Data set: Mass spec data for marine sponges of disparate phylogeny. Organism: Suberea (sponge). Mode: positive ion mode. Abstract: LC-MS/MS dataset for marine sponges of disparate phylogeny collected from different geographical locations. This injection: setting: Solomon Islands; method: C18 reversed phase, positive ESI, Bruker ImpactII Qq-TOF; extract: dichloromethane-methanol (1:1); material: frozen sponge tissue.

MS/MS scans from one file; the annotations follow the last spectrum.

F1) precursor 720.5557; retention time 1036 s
strong (>30%): 184.0731 [C5H15NO4P+]
medium (5-30%): 720.5552 [C39H79NO8P+ precursor] 718.5746 579.5346 [C37H71O4+] 185.0757
weak (<5%): 580.5392
F2) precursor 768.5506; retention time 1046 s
strong (>30%): 184.0734 [C5H15NO4P+] 146.9816
medium (5-30%): 768.5511 [C43H79NO8P+ precursor] 766.5376 509.4937 [C33H65O3+] 204.0875 [C8H14NO5+] 204.0417 [C7H11NO4P+] 185.0760 168.0780 [C5H15NO3P+] 86.0966 [C5H12N+]
F3) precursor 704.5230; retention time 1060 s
strong (>30%): 184.0731 [C5H15NO4P+]
medium (5-30%): 704.5220 [C38H75NO8P+ precursor] 701.5259 204.0419 [C7H11NO4P+] 185.0767
F4) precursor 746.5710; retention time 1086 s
strong (>30%): 184.0727 [C5H15NO4P+]
medium (5-30%): 746.5691 [C41H81NO8P+ precursor] 199.1186 189.0905 [C12H13O2+] 185.0755
F5) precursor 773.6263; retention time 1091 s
strong (>30%): 204.0859 [C8H14NO5+] 138.0547 [C7H8NO2+]
medium (5-30%): 571.5479 570.5436 [C35H72NO4+] 205.0892 186.0756 [C8H12NO4+] 184.0729 [C9H12O4+•] 168.0651 [C8H10NO3+] 144.0652 [C6H10NO3+] 126.0546 [C6H8NO2+]
F6) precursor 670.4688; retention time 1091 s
strong (>30%): 119.0852 [C9H11+]
medium (5-30%): 654.4422 653.4391 [C40H61O7+ (NH3 lost)] 120.0886

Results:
F1 (720.5557): Composition C39H79NO8P+; not identified further. Likely class: Glycerophospholipids.
F2 (768.5506): Ion formula probably C43H79NO8P+.
F3 (704.5230): C38H75NO8P+; most likely C38H74NO8P as [M+H]+. No structure assigned. Likely class: Glycerophospholipids. (p = 0.96)
F4 (746.5710): Lipid PC 33:1 (C41H80NO8P, [M+H]+); chains and positions are not fixed. (p = 0.96)
F5 (773.6263): C43H85N2O9+; most likely C43H84N2O9 as [M+H]+. No structure assigned. Likely class: Organooxygen compounds.
Structure candidates for C43H84N2O9 [M+H]+, most likely first: CCCCCCCCCCCCCCCC(=O)NC(COC1OC(CO)C(O)C(O)C1NC(C)=O)C(O)C(O)CCCCCCCCCCCCC(C)C (in silico): 11%; other: 89%
F6 (670.4688): Ion formula probably C40H64NO7+. (p = 0.77)
